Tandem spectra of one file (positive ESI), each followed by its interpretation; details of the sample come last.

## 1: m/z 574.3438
115.0755 64 C6H11O2+
117.0547 100 C5H9O3+
127.0755 10 C7H11O2+
141.0912 6 C8H13O2+
161.0811 11 C7H13O4+
Interpretation: Likely formula C25H48O13 ([M+NH4]+, ion C25H52NO13+). Likely class: Carboxylic acids and derivatives. (p = 0.97). tR 413 s.
Possible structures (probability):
  C=COCCOCCOCCOCCOCCOCCOCCOCCOCCOCCOCC(=O)OC as [M+NH4]+ (0.42)
  CCCC(=O)OCCOCCOCCOCCOCCOCCOCCOCCOCCOCC(=O)OC as [M+NH4]+ (0.08)
  C=COCCOCCOCCOCCOCCOCCOCCOCCOCCOCCOCCC(=O)O as [M+NH4]+ (0.08)
  COC(=O)COCCOCCOCCOCCOCCOCCOCCOCCOCC(=O)OC(C)(C)C as [M+NH4]+ (0.04)
  COC(=O)COCCOCCOCCOCCOCCOCCOCCOCCOCCOCCOCCN as [M+H]+ (0.04)
  not listed (0.34)

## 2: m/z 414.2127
117.0547 50 C5H9O3+
301.1432 54 C18H21O4+
319.1539 58 C18H23O5+ (C2H9NO3 lost)
333.1695 63 C19H25O5+ (CH7NO3 lost)
347.1492 58 C19H23O6+ (CH9NO2 lost)
350.2331 38
361.1649 64 C20H25O6+ (2 H2O + NH3 lost)
365.1599 53 C19H25O7+ (CH7NO lost)
379.1754 100 C20H27O7+ (H2O + NH3 lost)
397.1916 48
Interpretation: Likely formula C20H28O8 ([M+NH4]+, ion C20H32NO8+). (p = 0.97). tR 397 s.

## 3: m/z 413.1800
101.0598 3 C5H9O2+
111.0442 7 C6H7O2+
129.0547 3 C6H9O3+
169.0473 3 C6H10NaO4+
187.0967 9 C9H15O4+
209.0787 3 C9H14NaO4+
227.0893 31 C9H16NaO5+
245.1381 5 C12H21O5+
267.1203 15 C12H20NaO5+
413.1788 100 C18H30NaO9+ (precursor)
Interpretation: Likely formula C18H30O9 ([M+Na]+, ion C18H30NaO9+). (p = 0.98). tR 402 s.

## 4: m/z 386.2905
81.0701 8 C6H9+
85.0286 46 C4H5O2+
95.0856 29 C7H11+
109.1013 16 C8H13+
123.1168 5 C9H15+
165.1640 20 C12H21+
189.1640 10 C14H21+
207.1745 14 C14H23O+
309.2050 5
386.2913 100 C21H40NO5+ (precursor)
Interpretation: [M+H]+ of CAR 14:1;O, C21H39NO5 (rule-based lipid annotation). tR 406 s.

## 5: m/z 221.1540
88.0217 90
89.0252 24
99.0805 16 C6H11O+
119.0857 13 C9H11+
123.0805 17 C8H11O+ (C6H10O lost)
161.0963 17 C11H13O+ (C3H8O lost)
177.1276 73 C12H17O+ (C2H4O lost)
193.1589 100 C13H21O+ (CO lost)
203.0704 13
221.1538 65 C14H21O2+ (precursor)
Interpretation: Composition C14H21O2+; not identified further. (p = 1.00). tR 418 s.

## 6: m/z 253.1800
99.0805 26 C6H11O+
119.0856 14 C9H11+
123.0805 13 C8H11O+
137.0962 13 C9H13O+
175.1483 10 C13H19+ (C2H6O3 lost)
177.1275 66 C12H17O+ (C3H8O2 lost)
179.1431 8 C12H19O+ (C3H6O2 lost)
193.1588 50 C13H21O+ (C2H4O2 lost)
221.1538 100 C14H21O2+ (CH4O lost)
253.1795 10 C15H25O3+ (precursor)
Interpretation: Likely formula C15H24O3 ([M+H]+, ion C15H25O3+). Likely class: Fatty Acyls. (p = 0.70). tR 418 s.

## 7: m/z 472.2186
89.0599 22 C4H9O2+
101.0598 42 C5H9O2+
113.0598 62 C6H9O2+
117.0547 100 C5H9O3+
129.0911 32 C7H13O2+
133.0862 18 C6H13O3+
145.0862 21 C7H13O3+
419.1668 11
423.1664 11 C21H27O9+ (CH7NO lost)
437.1825 14
Interpretation: Likely formula C22H30O10 ([M+NH4]+, ion C22H34NO10+). (p = 0.92). tR 382 s.

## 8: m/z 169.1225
81.0701 32 C6H9+ (C4H8O2 lost)
85.0286 7 C4H5O2+ (C6H12 lost)
95.0856 8 C7H11+ (C3H6O2 lost)
99.0805 24 C6H11O+ (C4H6O lost)
105.0700 10 C8H9+ (C2H8O2 lost)
107.0856 10 C8H11+ (C2H6O2 lost)
109.0649 9 C7H9O+ (C3H8O lost)
109.1013 33 C8H13+ (C2H4O2 lost)
133.1013 13 C10H13+ (2 H2O lost)
141.1274 100 C9H17O+ (CO lost)
Interpretation: Composition C10H17O2+; not identified further. (p = 1.00). tR 402 s.

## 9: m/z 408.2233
101.0598 11 C5H9O2+
111.0442 24 C6H7O2+
129.0547 13 C6H9O3+
147.0654 4 C6H11O4+
169.0862 6 C9H13O3+
187.0967 100 C9H15O4+
245.1385 20 C12H21O5+
373.1868 29 C18H29O8+ (H2O + NH3 lost)
Interpretation: Likely formula C18H30O9 ([M+NH4]+, ion C18H34NO9+). Likely class: Carboxylic acids and derivatives. (p = 0.99). tR 408 s.
Possible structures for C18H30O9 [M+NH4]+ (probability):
  CC(COC(=O)CCCCC(=O)O)OCC(C)OC(=O)CCCCC(=O)O (0.19)
  CC(COCC(C)OC(=O)CCCCC(=O)O)OC(=O)CCCCC(=O)O (in silico) (0.08)
  not listed (0.73)

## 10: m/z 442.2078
301.1435 51 C18H21O4+
329.1387 72 C19H21O5+
347.1497 76 C19H23O6+ (C2H9NO3 lost)
361.1650 65 C20H25O6+ (CH7NO3 lost)
375.1444 73 C20H23O7+ (CH9NO2 lost)
379.1778 50
389.1560 62
393.1546 66 C20H25O8+ (CH7NO lost)
407.1698 100 C21H27O8+ (H2O + NH3 lost)
425.1832 53
Interpretation: Composition C21H32NO9+; not identified further. (p = 1.00). tR 381 s.

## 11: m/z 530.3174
115.0755 27 C6H11O2+
117.0547 100 C5H9O3+
161.0811 11 C7H13O4+
Interpretation: Likely formula C23H44O12 ([M+NH4]+, ion C23H48NO12+). Likely class: Carboxylic acids and derivatives. (p = 0.95). tR 422 s.
Possible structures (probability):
  C=COCCOCCOCCOCCOCCOCCOCCOCCOCCOCC(=O)OC as [M+NH4]+ (0.39)
  COC(=O)COCCOCCOCCOCCOCCOCCOCCOCCOCCOCCN as [M+H]+ (0.03)
  COC(=O)COCCOCCOCCOCCOCCOCCOCCOCC(=O)OC(C)(C)C as [M+NH4]+ (0.03)
  not listed (0.55)

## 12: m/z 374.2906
85.0286 100 C4H5O2+
97.1013 4 C7H13+
99.0442 4 C5H7O2+
111.0441 4 C6H7O2+
177.1640 8 C13H21+
187.0969 4 C9H15O4+
188.1000 5
195.1746 9 C13H23O+
297.2058 20 C17H29O4+ (C3H11NO lost)
374.2915 89 C20H40NO5+ (precursor)
Interpretation: acylcarnitine; CAR 13:0;O; C20H39NO5; [M+H]+. The places of the oxygens and of any double bond are not determined. tR 408 s.

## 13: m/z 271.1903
81.0701 23 C6H9+
95.0856 16 C7H11+
97.0648 14 C6H9O+
99.0805 15 C6H11O+
111.0442 13 C6H7O2+
113.0962 13 C7H13O+
177.1275 28 C12H17O+ (C3H10O3 lost)
193.1588 74 C13H21O+ (C2H6O3 lost)
221.1539 100 C14H21O2+ (CH6O2 lost)
239.1644 17 C14H23O3+ (CH4O lost)
Interpretation: Likely formula C15H26O4 ([M+H]+, ion C15H27O4+). (p = 0.85). tR 419 s.

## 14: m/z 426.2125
285.1486 37 C18H21O3+
313.1433 41 C19H21O4+
331.1543 43 C19H23O5+ (C2H9NO3 lost)
345.1702 59 C20H25O5+ (CH7NO3 lost)
359.1495 36 C20H23O6+ (CH9NO2 lost)
363.1822 40
373.1649 52 C21H25O6+ (2 H2O + NH3 lost)
377.1621 43
391.1757 100 C21H27O7+ (H2O + NH3 lost)
409.1914 56
Interpretation: Composition C21H32NO8+; not identified further. (p = 1.00). tR 387 s.

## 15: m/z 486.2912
115.0755 54 C6H11O2+
117.0548 100 C5H9O3+
127.0756 14 C7H11O2+
141.0911 18 C8H13O2+
161.0811 11 C7H13O4+
373.1655 9
419.1707 8
433.1857 9
451.2019 12
486.2886 9 C21H44NO11+ (precursor)
Interpretation: Likely formula C21H40O11 ([M+NH4]+, ion C21H44NO11+). Likely class: Carboxylic acids and derivatives. (p = 0.93). tR 401 s.

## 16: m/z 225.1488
100.1121 22
109.0649 38 C7H9O+
119.0856 21 C9H11+
147.0806 27 C10H11O+ (C3H10O2 lost)
151.0756 22 C9H11O2+ (C4H10O lost)
165.0913 52 C10H13O2+ (C3H8O lost)
165.1276 100 C11H17O+ (C2H4O2 lost)
193.0859 21
207.1383 29 C13H19O2+ (H2O lost)
225.1476 26 C13H21O3+ (precursor)
Interpretation: Composition C13H21O3+; not identified further. (p = 1.00). tR 384 s.

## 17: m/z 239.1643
95.0856 24 C7H11+
97.0649 20 C6H9O+
119.0856 36 C9H11+
123.0805 22 C8H11O+
133.1012 20 C10H13+
137.0961 20 C9H13O+
177.1276 33 C12H17O+ (C2H6O2 lost)
193.1588 96 C13H21O+ (CH2O2 lost)
221.1539 100 C14H21O2+ (H2O lost)
239.1641 86 C14H23O3+ (precursor)
Interpretation: Composition C14H23O3+; not identified further. (p = 1.00). tR 419 s.

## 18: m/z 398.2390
115.0755 54 C6H11O2+
117.0547 100 C5H9O3+
127.0754 8 C7H11O2+
141.0910 10 C8H13O2+
161.0811 15 C7H13O4+
249.1330 4 C11H21O6+
363.1437 5
363.1815 5
Interpretation: Likely formula C17H32O9 ([M+NH4]+, ion C17H36NO9+). Likely class: Carboxylic acids and derivatives. (p = 0.90). tR 385 s.
Possible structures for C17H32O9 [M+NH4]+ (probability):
  C=COCCOCCOCCOCCOCCOCCOCC(=O)OC (0.44)
  C=COCCOCCOCCOCCOCCOCCOCCC(=O)O (0.05)
  CCCC(=O)OCCOCCOCCOCCOCCOCC(=O)OC (0.03)
  not listed (0.48)

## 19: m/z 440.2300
114.1279 100
172.1333 31 C9H18NO2+
327.1597 16 C20H23O4+
377.1597 17 C20H25O7+ (C2H9NO lost)
387.1853 19
391.1352 18
405.1536 32
405.1921 26 C22H29O7+ (H2O + NH3 lost)
408.2299 24
423.1567 18
Interpretation: Composition C22H34NO8+; not identified further. (p = 0.98). tR 390 s.

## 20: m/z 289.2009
81.0700 28 C6H9+
95.0854 14 C7H11+
99.0804 18 C6H11O+
111.0440 17 C6H7O2+
113.0960 14 C7H13O+
141.0909 18 C8H13O2+
177.1273 27 C12H17O+
193.1586 56 C13H21O+ (C2H8O4 lost)
221.1536 100 C14H21O2+ (CH8O3 lost)
239.1640 15 C14H23O3+ (CH6O2 lost)
Interpretation: Likely formula C15H28O5 ([M+H]+, ion C15H29O5+). (p = 1.00). tR 417 s.

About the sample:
Source given for the study: environmental samples
Acquired on: Q Exactive
Extract: solid-phase extraction (PPL)
Material: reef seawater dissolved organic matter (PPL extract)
Setting: coral reef, Moorea
Project: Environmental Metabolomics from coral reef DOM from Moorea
